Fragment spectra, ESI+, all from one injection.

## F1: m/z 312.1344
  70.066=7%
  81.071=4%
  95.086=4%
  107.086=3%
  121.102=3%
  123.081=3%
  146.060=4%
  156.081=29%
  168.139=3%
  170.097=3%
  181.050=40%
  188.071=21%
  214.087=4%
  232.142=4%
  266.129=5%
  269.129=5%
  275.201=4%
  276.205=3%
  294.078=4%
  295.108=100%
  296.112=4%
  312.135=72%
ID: Likely formula C17H17N3O3 ([M+H]+, ion C17H18N3O3+). Confidence 0.87. RT = 11.8 min.
Peak assignments: 70.066: C4H8N+; 95.086: C7H11+; 156.081: C11H10N+ loss of C6H8N2O3; 181.050: C7H7N3O3+•; 188.071: C11H10NO2+ loss of C6H8N2O; 266.129: C16H16N3O+ loss of CH2O2; 269.129: C16H17N2O2+ loss of HNCO; 295.108: C17H15N2O3+ loss of NH3; 312.135: C17H18N3O3+ precursor

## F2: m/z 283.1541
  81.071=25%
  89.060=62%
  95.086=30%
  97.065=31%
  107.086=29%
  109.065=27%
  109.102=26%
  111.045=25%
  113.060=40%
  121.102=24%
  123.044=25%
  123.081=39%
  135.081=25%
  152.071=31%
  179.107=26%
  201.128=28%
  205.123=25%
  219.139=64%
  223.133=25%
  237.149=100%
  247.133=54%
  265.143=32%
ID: Ion formula C15H23O5+; adduct and structure open. Confidence 1.00. RT = 11.8 min.
Peak assignments: 81.071: C6H9+; 89.060: C4H9O2+ loss of C11H14O3; 95.086: C7H11+ loss of C8H12O5; 97.065: C6H9O+ loss of C9H14O4; 107.086: C8H11+ loss of C7H12O5; 109.065: C7H9O+ loss of C8H14O4; 109.102: C8H13+ loss of C7H10O5; 111.045: C6H7O2+ loss of C9H16O3; 113.060: C6H9O2+ loss of C9H14O3; 121.102: C9H13+ loss of C6H10O5; 123.044: C7H7O2+ loss of C8H16O3; 123.081: C8H11O+ loss of C7H12O4; 135.081: C9H11O+ loss of C6H12O4; 179.107: C11H15O2+ loss of C4H8O3; 201.128: C14H17O+ loss of CH6O4; 205.123: C13H17O2+ loss of C2H6O3; 219.139: C14H19O2+ loss of CH2O2 + H2O; 223.133: C13H19O3+ loss of C2H4O2; 237.149: C14H21O3+ loss of CH2O2; 247.133: C15H19O3+ loss of 2 H2O

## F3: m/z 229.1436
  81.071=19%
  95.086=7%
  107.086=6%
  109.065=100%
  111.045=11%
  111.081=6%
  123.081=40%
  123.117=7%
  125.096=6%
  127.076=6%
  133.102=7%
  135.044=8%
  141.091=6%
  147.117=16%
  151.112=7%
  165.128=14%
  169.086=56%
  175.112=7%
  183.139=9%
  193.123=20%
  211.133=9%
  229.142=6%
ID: Likely formula C12H20O4 ([M+H]+, ion C12H21O4+). Confidence 0.94. RT = 11.8 min.
Peak assignments: 81.071: C6H9+ loss of C6H12O4; 95.086: C7H11+ loss of C5H10O4; 107.086: C8H11+ loss of C4H10O4; 109.065: C7H9O+ loss of C5H12O3; 111.045: C6H7O2+ loss of C6H14O2; 111.081: C7H11O+ loss of C5H10O3; 123.081: C8H11O+ loss of C4H10O3; 123.117: C9H15+ loss of C3H6O4; 125.096: C8H13O+ loss of C4H8O3; 127.076: C7H11O2+ loss of C5H10O2; 133.102: C10H13+ loss of C2H8O4; 141.091: C8H13O2+ loss of C4H8O2; 147.117: C11H15+ loss of CH6O4; 151.112: C10H15O+ loss of C2H6O3; 165.128: C11H17O+ loss of CH2O2 + H2O; 169.086: C9H13O3+ loss of C3H8O; 175.112: C12H15O+ loss of 3 H2O; 183.139: C11H19O2+ loss of CH2O2; 193.123: C12H17O2+ loss of 2 H2O; 211.133: C12H19O3+ loss of H2O; 229.142: C12H21O4+ precursor

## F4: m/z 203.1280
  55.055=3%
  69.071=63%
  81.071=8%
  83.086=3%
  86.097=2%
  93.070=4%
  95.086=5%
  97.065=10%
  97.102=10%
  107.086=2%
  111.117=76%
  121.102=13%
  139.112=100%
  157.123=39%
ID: Ion formula C10H19O4+; adduct and structure open. Confidence 1.00. RT = 11.8 min.
Peak assignments: 69.071: C5H9+ loss of C5H10O4; 81.071: C6H9+ loss of C4H10O4; 95.086: C7H11+ loss of C3H8O4; 97.065: C6H9O+ loss of C4H10O3; 97.102: C7H13+ loss of C3H6O4; 111.117: C8H15+ loss of C2H4O4; 121.102: C9H13+ loss of CH6O4; 139.112: C9H15O+ loss of CH2O2 + H2O; 157.123: C9H17O2+ loss of CH2O2

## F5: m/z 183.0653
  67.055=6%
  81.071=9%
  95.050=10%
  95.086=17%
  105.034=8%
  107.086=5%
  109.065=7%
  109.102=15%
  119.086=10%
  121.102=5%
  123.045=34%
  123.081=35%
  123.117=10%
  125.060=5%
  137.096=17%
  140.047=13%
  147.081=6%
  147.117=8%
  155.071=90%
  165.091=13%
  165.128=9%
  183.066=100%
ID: Likely formula C9H10O4 ([M+H]+, ion C9H11O4+). Confidence 0.76. RT = 11.8 min.
Chance of each structure for C9H10O4 [M+H]+: Syringaldehyde, COc1cc(C=O)cc(OC)c1O 0.07; 2-hydroxy-4,6-dimethoxybenzaldehyde, COc1cc(O)c(C=O)c(OC)c1 0.04; 6-oxaspiro[4.5]decane-4,7,10-trione, O=C1CCC(=O)C2(CCCC2=O)O1 0.03; not listed 0.86
Peak assignments: 67.055: C5H7+ loss of C4H4O4; 81.071: C6H9+ loss of C3H2O4; 95.050: C6H7O+ loss of C3H4O3; 95.086: C7H11+ loss of C2O4; 105.034: C7H5O+ loss of C2H6O3; 109.065: C7H9O+ loss of C2H2O3; 123.045: C7H7O2+ loss of C2H4O2; 125.060: C7H9O2+ loss of C2H2O2; 140.047: C7H8O3+•; 155.071: C8H11O3+ loss of CO; 183.066: C9H11O4+ precursor

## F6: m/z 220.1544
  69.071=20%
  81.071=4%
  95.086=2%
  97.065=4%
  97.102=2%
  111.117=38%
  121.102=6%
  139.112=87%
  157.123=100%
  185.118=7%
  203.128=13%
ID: Likely formula C10H18O4 ([M+NH4]+, ion C10H22NO4+). Confidence 0.99. RT = 11.8 min.
Peak assignments: 69.071: C5H9+ loss of C5H13NO4; 97.065: C6H9O+ loss of C4H13NO3; 111.117: C8H15+ loss of C2H7NO4; 121.102: C9H13+ loss of CH9NO4; 139.112: C9H15O+ loss of CH7NO3; 157.123: C9H17O2+ loss of CH5NO2; 185.118: C10H17O3+ loss of H2O + NH3; 203.128: C10H19O4+ loss of NH3

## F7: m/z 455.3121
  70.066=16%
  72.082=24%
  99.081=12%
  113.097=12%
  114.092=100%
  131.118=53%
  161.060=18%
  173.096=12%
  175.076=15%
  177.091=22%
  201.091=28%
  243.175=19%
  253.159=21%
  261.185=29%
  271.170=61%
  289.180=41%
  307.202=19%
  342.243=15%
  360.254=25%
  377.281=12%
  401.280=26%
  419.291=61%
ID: Likely formula C24H42N2O6 ([M+H]+, ion C24H43N2O6+). Confidence 0.94. RT = 11.8 min.
Peak assignments: 70.066: C4H8N+; 72.082: C4H10N+; 99.081: C6H11O+; 113.097: C7H13O+; 114.092: C6H12NO+; 131.118: C6H15N2O+; 161.060: C10H9O2+; 173.096: C12H13O+; 175.076: C11H11O2+; 177.091: C11H13O2+; 201.091: C13H13O2+; 243.175: C17H23O+; 261.185: C17H25O2+ loss of C7H18N2O4; 307.202: C17H27N2O3+ loss of C7H16O3; 342.243: C22H32NO2+ loss of C2H11NO4; 360.254: C22H34NO3+ loss of C2H9NO3; 377.281: C22H37N2O3+ loss of C2H6O3; 401.280: C24H37N2O3+ loss of 3 H2O; 419.291: C24H39N2O4+ loss of 2 H2O

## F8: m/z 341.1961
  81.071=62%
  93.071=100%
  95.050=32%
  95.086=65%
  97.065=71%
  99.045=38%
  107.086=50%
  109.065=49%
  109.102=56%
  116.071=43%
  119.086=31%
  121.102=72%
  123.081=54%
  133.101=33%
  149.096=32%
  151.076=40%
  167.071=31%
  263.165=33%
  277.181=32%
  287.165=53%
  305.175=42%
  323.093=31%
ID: Ion formula C18H29O6+; adduct and structure open. Confidence 0.99. RT = 11.9 min.
Peak assignments: 81.071: C6H9+; 93.071: C7H9+; 95.050: C6H7O+; 95.086: C7H11+; 97.065: C6H9O+; 99.045: C5H7O2+; 107.086: C8H11+; 109.065: C7H9O+; 109.102: C8H13+; 119.086: C9H11+; 121.102: C9H13+; 123.081: C8H11O+; 133.101: C10H13+; 149.096: C10H13O+ loss of C8H16O5; 151.076: C9H11O2+ loss of C9H18O4; 167.071: C9H11O3+ loss of C9H18O3; 263.165: C16H23O3+ loss of C2H6O3; 277.181: C17H25O3+ loss of CH2O2 + H2O; 287.165: C18H23O3+ loss of 3 H2O; 305.175: C18H25O4+ loss of 2 H2O

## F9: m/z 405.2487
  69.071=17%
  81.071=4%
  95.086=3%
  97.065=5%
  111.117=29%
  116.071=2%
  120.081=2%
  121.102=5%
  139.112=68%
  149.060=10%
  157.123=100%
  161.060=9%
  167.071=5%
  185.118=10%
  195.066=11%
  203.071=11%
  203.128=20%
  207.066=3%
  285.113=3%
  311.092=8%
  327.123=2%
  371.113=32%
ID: Ion formula C20H37O8+; adduct and structure open. Class: Fatty Acyls. Confidence 0.98. RT = 11.9 min.
Peak assignments: 69.071: C5H9+; 97.065: C6H9O+; 111.117: C8H15+; 121.102: C9H13+; 139.112: C9H15O+; 149.060: C9H9O2+; 157.123: C9H17O2+; 161.060: C10H9O2+; 167.071: C9H11O3+; 185.118: C10H17O3+; 195.066: C10H11O4+; 203.071: C12H11O3+; 203.128: C10H19O4+

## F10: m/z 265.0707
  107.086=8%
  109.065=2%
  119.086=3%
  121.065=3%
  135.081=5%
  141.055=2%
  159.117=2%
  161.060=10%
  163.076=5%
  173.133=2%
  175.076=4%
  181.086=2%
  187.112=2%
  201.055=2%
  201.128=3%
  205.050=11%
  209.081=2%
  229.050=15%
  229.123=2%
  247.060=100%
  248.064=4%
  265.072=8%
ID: Likely formula C13H12O6 ([M+H]+, ion C13H13O6+). Confidence 0.97. RT = 11.9 min.
Peak assignments: 135.081: C9H11O+ loss of C4H2O5; 161.060: C10H9O2+ loss of C3H4O4; 163.076: C10H11O2+ loss of C3H2O4; 205.050: C11H9O4+ loss of C2H4O2; 229.050: C13H9O4+ loss of 2 H2O; 247.060: C13H11O5+ loss of H2O; 265.072: C13H13O6+ precursor

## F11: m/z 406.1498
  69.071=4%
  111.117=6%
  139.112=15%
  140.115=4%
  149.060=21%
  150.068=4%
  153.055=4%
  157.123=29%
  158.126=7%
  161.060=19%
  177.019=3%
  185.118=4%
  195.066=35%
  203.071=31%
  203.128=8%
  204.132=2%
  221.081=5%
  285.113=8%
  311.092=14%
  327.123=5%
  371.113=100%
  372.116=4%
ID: Likely formula C20H20O8 ([M+NH4]+, ion C20H24NO8+). Confidence 0.95. RT = 11.9 min.
Peak assignments: 111.117: C8H15+; 139.112: C9H15O+; 149.060: C9H9O2+; 157.123: C9H17O2+; 161.060: C10H9O2+; 185.118: C10H17O3+; 195.066: C10H11O4+; 203.071: C12H11O3+; 203.128: C10H19O4+; 221.081: C12H13O4+ loss of C8H11NO4; 285.113: C17H17O4+ loss of C3H7NO4; 311.092: C18H15O5+ loss of C2H9NO3; 327.123: C19H19O5+ loss of CH5NO3; 371.113: C20H19O7+ loss of H2O + NH3

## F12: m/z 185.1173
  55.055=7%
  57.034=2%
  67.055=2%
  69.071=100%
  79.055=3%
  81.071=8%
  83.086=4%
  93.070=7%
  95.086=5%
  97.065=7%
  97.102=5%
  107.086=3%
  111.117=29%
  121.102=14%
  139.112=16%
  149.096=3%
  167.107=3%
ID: Ion formula C10H17O3+; adduct and structure open. Confidence 1.00. RT = 11.9 min.
Peak assignments: 55.055: C4H7+ loss of C6H10O3; 69.071: C5H9+ loss of C5H8O3; 81.071: C6H9+ loss of C4H8O3; 93.070: C7H9+ loss of C3H8O3; 95.086: C7H11+ loss of C3H6O3; 97.065: C6H9O+ loss of C4H8O2; 97.102: C7H13+ loss of C3H4O3; 111.117: C8H15+ loss of C2H2O3; 121.102: C9H13+ loss of CH2O2 + H2O; 139.112: C9H15O+ loss of CH2O2

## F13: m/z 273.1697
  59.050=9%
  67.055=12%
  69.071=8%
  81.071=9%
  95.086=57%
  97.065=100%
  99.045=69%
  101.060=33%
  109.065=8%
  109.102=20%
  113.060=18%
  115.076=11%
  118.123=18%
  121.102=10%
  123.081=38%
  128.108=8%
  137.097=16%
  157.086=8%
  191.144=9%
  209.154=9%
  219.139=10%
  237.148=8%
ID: Ion formula C14H25O5+; adduct and structure open. Confidence 0.95. RT = 11.9 min.
Peak assignments: 59.050: C3H7O+; 67.055: C5H7+; 69.071: C5H9+; 81.071: C6H9+ loss of C8H16O5; 95.086: C7H11+ loss of C7H14O5; 97.065: C6H9O+ loss of C8H16O4; 99.045: C5H7O2+ loss of C9H18O3; 101.060: C5H9O2+ loss of C9H16O3; 109.065: C7H9O+ loss of C7H16O4; 109.102: C8H13+ loss of C6H12O5; 113.060: C6H9O2+ loss of C8H16O3; 115.076: C6H11O2+ loss of C8H14O3; 121.102: C9H13+ loss of C5H12O5; 123.081: C8H11O+ loss of C6H14O4; 137.097: C9H13O+ loss of C5H12O4; 157.086: C8H13O3+ loss of C6H12O2; 191.144: C13H19O+ loss of CH6O4; 209.154: C13H21O2+ loss of CH2O2 + H2O; 219.139: C14H19O2+ loss of 3 H2O; 237.148: C14H21O3+ loss of 2 H2O

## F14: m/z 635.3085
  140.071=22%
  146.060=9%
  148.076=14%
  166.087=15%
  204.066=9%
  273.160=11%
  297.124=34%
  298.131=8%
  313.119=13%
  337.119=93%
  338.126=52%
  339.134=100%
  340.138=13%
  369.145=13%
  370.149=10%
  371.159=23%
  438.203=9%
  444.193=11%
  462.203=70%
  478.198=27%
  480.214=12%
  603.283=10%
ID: Likely formula C34H42N4O8 ([M+H]+, ion C34H43N4O8+). Class: Tetrapyrroles and derivatives. Confidence 0.96. RT = 11.9 min.
Chance of each structure for C34H42N4O8 [M+H]+: CCC1=C(C)C(Cc2[nH]c(C3c4[nH]c(CC5NC(=O)C(C)=C5CCO)c(C)c4C(=O)C3C(=O)OC)c(CCC(=O)O)c2C)NC1=O (in silico) 0.21; not listed 0.79
Peak assignments: 140.071: C7H10NO2+; 146.060: C9H8NO+; 148.076: C9H10NO+; 166.087: C9H12NO2+; 204.066: C11H10NO3+; 273.160: C16H21N2O2+; 297.124: C17H17N2O3+; 298.131: C14H20NO6+; 313.119: C17H17N2O4+; 337.119: C19H17N2O4+; 338.126: C16H20NO7+; 339.134: C19H19N2O4+; 369.145: C20H21N2O5+; 438.203: C24H28N3O5+ loss of C10H15NO3; 444.193: C26H26N3O4+ loss of C8H17NO4; 462.203: C26H28N3O5+ loss of C8H15NO3; 478.198: C26H28N3O6+ loss of C8H15NO2; 480.214: C26H30N3O6+ loss of C8H13NO2; 603.283: C33H39N4O7+ loss of CH4O

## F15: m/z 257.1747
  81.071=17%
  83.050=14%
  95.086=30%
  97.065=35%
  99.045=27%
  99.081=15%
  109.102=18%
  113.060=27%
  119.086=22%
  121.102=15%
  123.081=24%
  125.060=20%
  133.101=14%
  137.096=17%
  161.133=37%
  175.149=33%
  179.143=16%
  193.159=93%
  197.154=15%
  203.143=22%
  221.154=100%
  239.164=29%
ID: Likely formula C14H24O4 ([M+H]+, ion C14H25O4+). Confidence 0.91. RT = 11.9 min.
Peak assignments: 81.071: C6H9+ loss of C8H16O4; 83.050: C5H7O+ loss of C9H18O3; 95.086: C7H11+ loss of C7H14O4; 97.065: C6H9O+ loss of C8H16O3; 99.045: C5H7O2+ loss of C9H18O2; 99.081: C6H11O+ loss of C8H14O3; 109.102: C8H13+ loss of C6H12O4; 113.060: C6H9O2+ loss of C8H16O2; 119.086: C9H11+ loss of C5H14O4; 121.102: C9H13+ loss of C5H12O4; 123.081: C8H11O+ loss of C6H14O3; 125.060: C7H9O2+ loss of C7H16O2; 133.101: C10H13+ loss of C4H12O4; 137.096: C9H13O+ loss of C5H12O3; 161.133: C12H17+ loss of C2H8O4; 175.149: C13H19+ loss of CH6O4; 179.143: C12H19O+ loss of C2H6O3; 193.159: C13H21O+ loss of CH2O2 + H2O; 197.154: C12H21O2+ loss of C2H4O2; 203.143: C14H19O+ loss of 3 H2O; 221.154: C14H21O2+ loss of 2 H2O; 239.164: C14H23O3+ loss of H2O

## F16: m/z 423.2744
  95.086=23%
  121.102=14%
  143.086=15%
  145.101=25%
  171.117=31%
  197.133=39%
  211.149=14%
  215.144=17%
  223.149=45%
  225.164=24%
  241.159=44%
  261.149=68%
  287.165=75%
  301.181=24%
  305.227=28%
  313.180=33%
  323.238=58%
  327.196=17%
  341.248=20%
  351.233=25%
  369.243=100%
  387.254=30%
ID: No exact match. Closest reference: 3a-7,12-diketo-cholanic-acid, CC(CCC(=O)O)C1CCC2C3C(=O)CC4CC(O)CCC4(C)C3CC(=O)C12C ([M+H]+ 405.2636), shifted by +18.0106 (+H2O). (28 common, 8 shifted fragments) Ion formula C24H39O6+. The formula is firmer than the structure. RT = 11.9 min.
Peak assignments: 95.086: C7H11+; 121.102: C9H13+; 143.086: C11H11+; 145.101: C11H13+; 171.117: C13H15+; 197.133: C15H17+; 211.149: C16H19+; 215.144: C15H19O+; 223.149: C17H19+; 261.149: C16H21O3+ loss of C8H18O3; 305.227: C23H29+ loss of CH10O6; 323.238: C23H31O+ loss of CH8O5; 327.196: C21H27O3+ loss of C3H12O3; 341.248: C23H33O2+ loss of CH6O4; 351.233: C24H31O2+ loss of H8O4; 369.243: C24H33O3+ loss of 3 H2O; 387.254: C24H35O4+ loss of 2 H2O

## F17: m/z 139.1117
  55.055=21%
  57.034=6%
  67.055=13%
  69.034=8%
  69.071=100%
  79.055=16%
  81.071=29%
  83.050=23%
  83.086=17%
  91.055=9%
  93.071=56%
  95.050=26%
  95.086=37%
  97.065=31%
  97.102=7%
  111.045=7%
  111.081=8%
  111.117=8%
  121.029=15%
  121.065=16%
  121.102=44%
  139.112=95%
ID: Ion formula C9H15O+; adduct and structure open. Confidence 1.00. RT = 11.9 min.
Peak assignments: 55.055: C4H7+ loss of C5H8O; 57.034: C3H5O+ loss of C6H10; 67.055: C5H7+ loss of C4H8O; 69.034: C4H5O+ loss of C5H10; 69.071: C5H9+ loss of C4H6O; 79.055: C6H7+ loss of C3H8O; 81.071: C6H9+ loss of C3H6O; 83.050: C5H7O+ loss of C4H8; 83.086: C6H11+ loss of C3H4O; 91.055: C7H7+ loss of C2H8O; 93.071: C7H9+ loss of C2H6O; 95.050: C6H7O+ loss of C3H8; 95.086: C7H11+ loss of C2H4O; 97.065: C6H9O+ loss of C3H6; 97.102: C7H13+ loss of C2H2O; 111.081: C7H11O+ loss of C2H4; 111.117: C8H15+ loss of CO; 121.102: C9H13+ loss of H2O; 139.112: C9H15O+ precursor

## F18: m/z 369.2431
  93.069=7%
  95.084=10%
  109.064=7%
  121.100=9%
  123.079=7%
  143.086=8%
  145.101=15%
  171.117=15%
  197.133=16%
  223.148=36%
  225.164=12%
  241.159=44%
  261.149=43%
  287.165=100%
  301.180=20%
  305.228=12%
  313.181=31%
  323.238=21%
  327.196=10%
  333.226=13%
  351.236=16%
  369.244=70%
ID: Ion formula C24H33O3+; adduct and structure open. Confidence 0.99. May be an in-source fragment of F16. RT = 11.9 min.
Peak assignments: 143.086: C11H11+; 145.101: C11H13+; 171.117: C13H15+ loss of C11H18O3; 197.133: C15H17+ loss of C9H16O3; 223.148: C17H19+ loss of C7H14O3; 225.164: C17H21+ loss of C7H12O3; 241.159: C17H21O+ loss of C7H12O2; 261.149: C16H21O3+ loss of C8H12; 287.165: C18H23O3+ loss of C6H10; 301.180: C19H25O3+ loss of C5H8; 305.228: C23H29+ loss of CH2O2 + H2O; 313.181: C20H25O3+ loss of C4H8; 323.238: C23H31O+ loss of CH2O2; 327.196: C21H27O3+ loss of C3H6; 369.244: C24H33O3+ precursor

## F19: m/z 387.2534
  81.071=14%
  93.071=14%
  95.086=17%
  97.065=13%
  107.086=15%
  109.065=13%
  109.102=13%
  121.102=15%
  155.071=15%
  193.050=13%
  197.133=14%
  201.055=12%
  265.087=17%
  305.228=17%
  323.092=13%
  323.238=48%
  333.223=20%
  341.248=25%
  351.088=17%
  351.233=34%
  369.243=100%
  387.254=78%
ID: Ion formula C24H35O4+; adduct and structure open. Class: Steroids and steroid derivatives. Confidence 0.99. RT = 11.9 min.
Peak assignments: 81.071: C6H9+; 93.071: C7H9+; 95.086: C7H11+; 97.065: C6H9O+; 107.086: C8H11+; 109.065: C7H9O+; 109.102: C8H13+; 121.102: C9H13+; 155.071: C8H11O3+; 193.050: C10H9O4+ loss of C14H26; 197.133: C15H17+ loss of C9H18O4; 201.055: C12H9O3+ loss of C12H26O; 305.228: C23H29+ loss of CH6O4; 323.238: C23H31O+ loss of CH2O2 + H2O; 333.223: C24H29O+ loss of 3 H2O; 341.248: C23H33O2+ loss of CH2O2; 351.233: C24H31O2+ loss of 2 H2O; 369.243: C24H33O3+ loss of H2O; 387.254: C24H35O4+ precursor

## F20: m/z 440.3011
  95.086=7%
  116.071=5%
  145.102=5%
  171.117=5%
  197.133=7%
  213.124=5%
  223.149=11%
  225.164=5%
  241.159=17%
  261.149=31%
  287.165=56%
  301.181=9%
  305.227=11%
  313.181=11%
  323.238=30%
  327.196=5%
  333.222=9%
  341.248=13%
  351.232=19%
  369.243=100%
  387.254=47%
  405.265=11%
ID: Likely formula C24H38O6 ([M+NH4]+, ion C24H42NO6+). Class: Steroids and steroid derivatives. Confidence 0.94. RT = 11.9 min.
Chance of each structure for C24H38O6 [M+NH4]+: CC(CCC(=O)O)C1CCC2C3C(O)CC4CC(O)CCC4(C)C3C(=O)C(O)C12C 0.15; CC(CCC(=O)O)C1CCC2C3C(=O)C(O)C4CC(O)CCC4(C)C3CC(O)C12C 0.11; CC(CCC(=O)O)C1CCC2C3C(O)CC4CC(O)CCC4(C)C3(O)CC(=O)C12C 0.04; not listed 0.70
Peak assignments: 95.086: C7H11+; 145.102: C11H13+; 171.117: C13H15+; 197.133: C15H17+; 223.149: C17H19+; 225.164: C17H21+; 241.159: C17H21O+ loss of C7H21NO5; 305.227: C23H29+ loss of CH13NO6; 323.238: C23H31O+ loss of CH11NO5; 327.196: C21H27O3+ loss of C3H15NO3; 341.248: C23H33O2+ loss of CH9NO4; 351.232: C24H31O2+ loss of H11NO4; 369.243: C24H33O3+ loss of H9NO3; 387.254: C24H35O4+ loss of 2 H2O + NH3; 405.265: C24H37O5+ loss of H2O + NH3

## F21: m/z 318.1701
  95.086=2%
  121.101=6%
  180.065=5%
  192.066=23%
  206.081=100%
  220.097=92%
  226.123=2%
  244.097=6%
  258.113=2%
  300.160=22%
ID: Ion formula C18H24NO4+; adduct and structure open. Confidence 0.99. RT = 11.9 min.
Peak assignments: 121.101: C9H13+ loss of C9H11NO4; 180.065: C9H10NO3+ loss of C9H14O; 192.066: C10H10NO3+ loss of C8H14O; 206.081: C11H12NO3+ loss of C7H12O; 220.097: C12H14NO3+ loss of C6H10O; 244.097: C14H14NO3+ loss of C4H10O; 300.160: C18H22NO3+ loss of H2O

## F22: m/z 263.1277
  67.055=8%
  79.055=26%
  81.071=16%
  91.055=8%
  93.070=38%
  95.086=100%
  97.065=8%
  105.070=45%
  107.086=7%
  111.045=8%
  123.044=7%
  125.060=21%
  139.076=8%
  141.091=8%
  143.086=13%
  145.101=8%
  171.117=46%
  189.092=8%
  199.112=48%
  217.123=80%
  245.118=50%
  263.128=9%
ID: Likely formula C15H18O4 ([M+H]+, ion C15H19O4+). Confidence 0.83. RT = 12.0 min.
Peak assignments: 67.055: C5H7+ loss of C10H12O4; 79.055: C6H7+ loss of C9H12O4; 81.071: C6H9+ loss of C9H10O4; 91.055: C7H7+ loss of C8H12O4; 93.070: C7H9+ loss of C8H10O4; 95.086: C7H11+ loss of C8H8O4; 97.065: C6H9O+ loss of C9H10O3; 105.070: C8H9+ loss of C7H10O4; 107.086: C8H11+ loss of C7H8O4; 111.045: C6H7O2+ loss of C9H12O2; 123.044: C7H7O2+ loss of C8H12O2; 125.060: C7H9O2+ loss of C8H10O2; 139.076: C8H11O2+ loss of C7H8O2; 141.091: C8H13O2+ loss of C7H6O2; 143.086: C11H11+ loss of C4H8O4; 145.101: C11H13+ loss of C4H6O4; 171.117: C13H15+ loss of C2H4O4; 189.092: C12H13O2+ loss of C3H6O2; 199.112: C14H15O+ loss of CH2O2 + H2O; 217.123: C14H17O2+ loss of CH2O2; 245.118: C15H17O3+ loss of H2O; 263.128: C15H19O4+ precursor

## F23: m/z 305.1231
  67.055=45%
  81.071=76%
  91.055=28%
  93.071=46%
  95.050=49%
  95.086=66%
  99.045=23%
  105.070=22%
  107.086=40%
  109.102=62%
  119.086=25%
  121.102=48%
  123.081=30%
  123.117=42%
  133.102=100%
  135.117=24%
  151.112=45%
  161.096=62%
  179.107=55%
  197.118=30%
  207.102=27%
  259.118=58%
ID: Likely formula C13H20O8 ([M+H]+, ion C13H21O8+). Confidence 0.98. RT = 12.0 min.
Chance of each structure for C13H20O8 [M+H]+: nonane-1,1,9,9-tetracarboxylic acid, O=C(O)C(CCCCCCCC(C(=O)O)C(=O)O)C(=O)O 0.16; nonane-1,1,1,9-tetracarboxylic acid, O=C(O)CCCCCCCCC(C(=O)O)(C(=O)O)C(=O)O 0.15; not listed 0.69
Peak assignments: 67.055: C5H7+; 81.071: C6H9+; 91.055: C7H7+; 93.071: C7H9+; 95.050: C6H7O+; 95.086: C7H11+; 99.045: C5H7O2+; 105.070: C8H9+; 107.086: C8H11+ loss of C5H10O8; 109.102: C8H13+ loss of C5H8O8; 119.086: C9H11+ loss of C4H10O8; 121.102: C9H13+ loss of C4H8O8; 123.081: C8H11O+ loss of C5H10O7; 123.117: C9H15+ loss of C4H6O8; 133.102: C10H13+ loss of C3H8O8; 135.117: C10H15+ loss of C3H6O8; 151.112: C10H15O+ loss of C3H6O7; 161.096: C11H13O+ loss of C2H8O7; 179.107: C11H15O2+ loss of C2H6O6; 197.118: C11H17O3+ loss of C2H4O5; 207.102: C12H15O3+ loss of CH6O5; 259.118: C12H19O6+ loss of CH2O2

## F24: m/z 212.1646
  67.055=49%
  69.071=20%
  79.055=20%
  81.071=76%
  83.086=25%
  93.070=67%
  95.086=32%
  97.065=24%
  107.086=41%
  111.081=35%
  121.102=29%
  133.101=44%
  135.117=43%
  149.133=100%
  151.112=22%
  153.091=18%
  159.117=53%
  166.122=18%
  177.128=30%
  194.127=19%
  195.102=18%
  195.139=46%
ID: Ion formula C12H22NO2+; adduct and structure open. Confidence 1.00. RT = 12.0 min.
Peak assignments: 67.055: C5H7+ loss of C7H15NO2; 69.071: C5H9+ loss of C7H13NO2; 79.055: C6H7+ loss of C6H15NO2; 81.071: C6H9+ loss of C6H13NO2; 83.086: C6H11+ loss of C6H11NO2; 93.070: C7H9+ loss of C5H13NO2; 95.086: C7H11+ loss of C5H11NO2; 97.065: C6H9O+ loss of C6H13NO; 107.086: C8H11+ loss of C4H11NO2; 111.081: C7H11O+ loss of C5H11NO; 121.102: C9H13+ loss of C3H9NO2; 133.101: C10H13+ loss of C2H9NO2; 135.117: C10H15+ loss of C2H7NO2; 149.133: C11H17+ loss of CH5NO2; 151.112: C10H15O+ loss of C2H7NO; 153.091: C9H13O2+ loss of C3H9N; 159.117: C12H15+ loss of 2 H2O + NH3; 177.128: C12H17O+ loss of H2O + NH3; 195.139: C12H19O2+ loss of NH3

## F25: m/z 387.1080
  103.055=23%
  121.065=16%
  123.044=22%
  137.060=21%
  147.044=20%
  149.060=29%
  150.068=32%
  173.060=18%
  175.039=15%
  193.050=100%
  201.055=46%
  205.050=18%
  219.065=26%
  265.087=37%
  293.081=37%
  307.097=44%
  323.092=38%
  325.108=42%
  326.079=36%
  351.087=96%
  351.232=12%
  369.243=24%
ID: Ion formula C20H19O8+; adduct and structure open. Confidence 1.00. RT = 12.0 min.
Peak assignments: 103.055: C8H7+; 121.065: C8H9O+; 123.044: C7H7O2+; 137.060: C8H9O2+; 147.044: C9H7O2+; 149.060: C9H9O2+; 150.068: C9H10O2+•; 173.060: C11H9O2+; 175.039: C10H7O3+; 193.050: C10H9O4+ loss of C10H10O4; 201.055: C12H9O3+ loss of C8H10O5; 205.050: C11H9O4+ loss of C9H10O4; 219.065: C12H11O4+ loss of C8H8O4; 265.087: C17H13O3+ loss of C3H6O5; 293.081: C18H13O4+ loss of C2H6O4; 307.097: C19H15O4+ loss of CH4O4; 323.092: C19H15O5+ loss of CH2O2 + H2O; 325.108: C19H17O5+ loss of CH2O3; 326.079: C18H14O6+•; 351.087: C20H15O6+ loss of 2 H2O

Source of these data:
Organism or sample type: Mus musculus
Instrument: Q-Exactive
Study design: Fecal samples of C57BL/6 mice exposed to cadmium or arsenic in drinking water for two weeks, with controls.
Strain: C57BL/6
Medium: drinking water
Time: 2 weeks exposure
Method: nanoLC Q-Exactive positive DDA
Material: feces
Dataset: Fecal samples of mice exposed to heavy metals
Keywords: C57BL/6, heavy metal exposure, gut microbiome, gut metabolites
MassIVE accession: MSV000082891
